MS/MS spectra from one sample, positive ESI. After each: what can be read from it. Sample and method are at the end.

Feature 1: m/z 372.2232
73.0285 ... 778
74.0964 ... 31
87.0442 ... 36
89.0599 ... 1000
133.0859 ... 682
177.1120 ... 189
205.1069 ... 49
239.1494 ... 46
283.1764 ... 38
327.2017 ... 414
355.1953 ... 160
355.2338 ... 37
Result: Likely formula C15H30O9 ([M+NH4]+, ion C15H34NO9+). Class: Carboxylic acids and derivatives. Retention 3.4 min.
Possible structures for C15H30O9 [M+NH4]+ (probability): O=COCCOCCOCCOCCOCCOCCOCCO (in silico) 22% | O=C(O)CCOCCOCCOCCOCCOCCOCCO 5% | not listed 73%
Fragment ions: 355.1953 = C15H31O9+ (loss of NH3) | 327.2017 = C14H31O8+ (loss of CH3NO) | 239.1494 = C10H23O6+ | 177.1120 = C8H17O4+ | 89.0599 = C4H9O2+ | 73.0285 = C3H5O2+

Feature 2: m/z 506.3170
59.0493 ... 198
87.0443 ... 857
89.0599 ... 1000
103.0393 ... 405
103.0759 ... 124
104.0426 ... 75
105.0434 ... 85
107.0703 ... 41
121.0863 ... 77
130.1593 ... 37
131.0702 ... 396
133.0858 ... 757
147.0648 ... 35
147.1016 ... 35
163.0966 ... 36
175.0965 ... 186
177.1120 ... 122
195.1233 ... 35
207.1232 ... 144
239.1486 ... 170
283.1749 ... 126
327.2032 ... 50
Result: Likely formula C21H44O12 ([M+NH4]+, ion C21H48NO12+). Class: Organooxygen compounds. Retention 3.5 min.
Fragment ions: 327.2032 = C14H31O8+ | 283.1749 = C12H27O7+ | 239.1486 = C10H23O6+ | 207.1232 = C9H19O5+ | 177.1120 = C8H17O4+ | 175.0965 = C8H15O4+ | 131.0702 = C6H11O3+ | 121.0863 = C5H13O3+ | 107.0703 = C4H11O3+ | 103.0759 = C5H11O2+ | 103.0393 = C4H7O3+ | 89.0599 = C4H9O2+ | 87.0443 = C4H7O2+ | 59.0493 = C3H7O+

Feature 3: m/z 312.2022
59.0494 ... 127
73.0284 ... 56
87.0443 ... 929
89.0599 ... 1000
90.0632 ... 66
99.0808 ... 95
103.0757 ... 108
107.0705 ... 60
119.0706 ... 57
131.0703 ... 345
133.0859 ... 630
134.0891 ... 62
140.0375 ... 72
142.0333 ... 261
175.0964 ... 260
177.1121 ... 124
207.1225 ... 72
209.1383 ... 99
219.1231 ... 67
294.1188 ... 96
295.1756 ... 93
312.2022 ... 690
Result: Likely formula C13H26O7 ([M+NH4]+, ion C13H30NO7+). Retention 3.5 min.
Fragment ions: 312.2022 = C13H30NO7+ precursor | 295.1756 = C13H27O7+ (loss of NH3) | 219.1231 = C10H19O5+ (loss of C3H11NO2) | 209.1383 = C9H21O5+ | 207.1225 = C9H19O5+ | 177.1121 = C8H17O4+ | 131.0703 = C6H11O3+ | 119.0706 = C5H11O3+ | 107.0705 = C4H11O3+ | 103.0757 = C5H11O2+ | 99.0808 = C6H11O+ | 89.0599 = C4H9O2+ | 87.0443 = C4H7O2+ | 73.0284 = C3H5O2+ | 59.0494 = C3H7O+

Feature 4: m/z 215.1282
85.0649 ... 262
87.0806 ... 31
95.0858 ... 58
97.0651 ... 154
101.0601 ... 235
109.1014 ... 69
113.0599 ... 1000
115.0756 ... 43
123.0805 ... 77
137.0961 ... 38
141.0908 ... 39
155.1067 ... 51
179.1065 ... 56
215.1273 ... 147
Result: Likely formula C11H18O4 ([M+H]+, ion C11H19O4+). Retention 3.5 min.
Fragment ions: 215.1273 = C11H19O4+ precursor | 179.1065 = C11H15O2+ (loss of 2 H2O) | 155.1067 = C9H15O2+ (loss of C2H4O2) | 123.0805 = C8H11O+ (loss of C3H8O3) | 115.0756 = C6H11O2+ | 113.0599 = C6H9O2+ | 109.1014 = C8H13+ | 101.0601 = C5H9O2+ | 97.0651 = C6H9O+ | 95.0858 = C7H11+ | 85.0649 = C5H9O+

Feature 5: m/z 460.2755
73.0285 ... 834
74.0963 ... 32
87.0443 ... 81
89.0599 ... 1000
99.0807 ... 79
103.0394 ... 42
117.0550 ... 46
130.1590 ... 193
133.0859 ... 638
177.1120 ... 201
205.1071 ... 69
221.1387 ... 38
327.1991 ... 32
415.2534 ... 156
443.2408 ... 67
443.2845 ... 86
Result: Likely formula C19H38O11 ([M+NH4]+, ion C19H42NO11+). Class: Carboxylic acids and derivatives. Retention 3.7 min.
Possible structures for C19H38O11 [M+NH4]+ (probability): O=COCCOCCOCCOCCOCCOCCOCCOCCOCCO (in silico) 21% | not listed 79%
Fragment ions: 415.2534 = C18H39O10+ (loss of CH3NO) | 205.1071 = C9H17O5+ | 177.1120 = C8H17O4+ | 117.0550 = C5H9O3+ | 103.0394 = C4H7O3+ | 99.0807 = C6H11O+ | 89.0599 = C4H9O2+ | 87.0443 = C4H7O2+ | 73.0285 = C3H5O2+

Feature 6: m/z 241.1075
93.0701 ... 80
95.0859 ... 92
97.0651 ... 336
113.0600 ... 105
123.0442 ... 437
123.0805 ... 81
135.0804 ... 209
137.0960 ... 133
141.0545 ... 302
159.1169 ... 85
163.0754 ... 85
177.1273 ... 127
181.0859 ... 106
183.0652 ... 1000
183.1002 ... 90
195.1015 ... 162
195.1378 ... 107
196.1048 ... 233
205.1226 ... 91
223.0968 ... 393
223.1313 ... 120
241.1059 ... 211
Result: Likely formula C12H16O5 ([M+H]+, ion C12H17O5+). Retention 3.7 min.
Fragment ions: 241.1059 = C12H17O5+ precursor | 223.0968 = C12H15O4+ (loss of H2O) | 195.1015 = C11H15O3+ (loss of CH2O2) | 183.0652 = C9H11O4+ (loss of C3H6O) | 181.0859 = C10H13O3+ (loss of C2H4O2) | 163.0754 = C10H11O2+ (loss of C2H6O3) | 141.0545 = C7H9O3+ | 137.0960 = C9H13O+ | 135.0804 = C9H11O+ | 123.0805 = C8H11O+ | 123.0442 = C7H7O2+ | 113.0600 = C6H9O2+ | 97.0651 = C6H9O+ | 95.0859 = C7H11+ | 93.0701 = C7H9+

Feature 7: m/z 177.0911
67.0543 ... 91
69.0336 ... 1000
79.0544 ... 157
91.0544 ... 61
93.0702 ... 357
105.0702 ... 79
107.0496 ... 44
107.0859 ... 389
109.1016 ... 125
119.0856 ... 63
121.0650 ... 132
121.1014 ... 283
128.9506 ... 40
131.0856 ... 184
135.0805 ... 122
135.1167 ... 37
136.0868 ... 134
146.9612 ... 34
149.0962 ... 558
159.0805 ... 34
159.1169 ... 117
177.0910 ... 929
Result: The ion is C11H13O2+. Retention 3.7 min.
Fragment ions: 177.0910 = C11H13O2+ precursor | 149.0962 = C10H13O+ (loss of CO) | 135.0805 = C9H11O+ (loss of C2H2O) | 131.0856 = C10H11+ (loss of CH2O2) | 121.1014 = C9H13+ (loss of C2O2) | 121.0650 = C8H9O+ (loss of C3H4O) | 119.0856 = C9H11+ (loss of C2H2O2) | 107.0859 = C8H11+ (loss of C3H2O2) | 107.0496 = C7H7O+ (loss of C4H6O) | 105.0702 = C8H9+ (loss of C3H4O2) | 93.0702 = C7H9+ (loss of C4H4O2) | 91.0544 = C7H7+ (loss of C4H6O2) | 79.0544 = C6H7+ (loss of C5H6O2) | 69.0336 = C4H5O+ | 67.0543 = C5H7+

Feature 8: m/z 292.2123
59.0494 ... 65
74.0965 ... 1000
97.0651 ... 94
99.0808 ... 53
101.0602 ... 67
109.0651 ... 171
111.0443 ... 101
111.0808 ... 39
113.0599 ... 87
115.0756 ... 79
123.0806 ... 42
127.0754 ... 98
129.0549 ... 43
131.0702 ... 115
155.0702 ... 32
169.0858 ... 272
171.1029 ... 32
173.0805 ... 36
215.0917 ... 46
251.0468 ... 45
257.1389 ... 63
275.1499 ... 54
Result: The ion is C14H30NO5+. This ion alone may not settle the call. Retention 3.8 min.
Fragment ions: 131.0702 = C6H11O3+ | 129.0549 = C6H9O3+ | 127.0754 = C7H11O2+ | 123.0806 = C8H11O+ | 115.0756 = C6H11O2+ | 113.0599 = C6H9O2+ | 111.0443 = C6H7O2+ | 109.0651 = C7H9O+ | 101.0602 = C5H9O2+ | 99.0808 = C6H11O+ | 97.0651 = C6H9O+ | 74.0965 = C4H12N+ | 59.0494 = C3H7O+

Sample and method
Study organism: Cyanobacteria
Instrument: Q Exactive
Study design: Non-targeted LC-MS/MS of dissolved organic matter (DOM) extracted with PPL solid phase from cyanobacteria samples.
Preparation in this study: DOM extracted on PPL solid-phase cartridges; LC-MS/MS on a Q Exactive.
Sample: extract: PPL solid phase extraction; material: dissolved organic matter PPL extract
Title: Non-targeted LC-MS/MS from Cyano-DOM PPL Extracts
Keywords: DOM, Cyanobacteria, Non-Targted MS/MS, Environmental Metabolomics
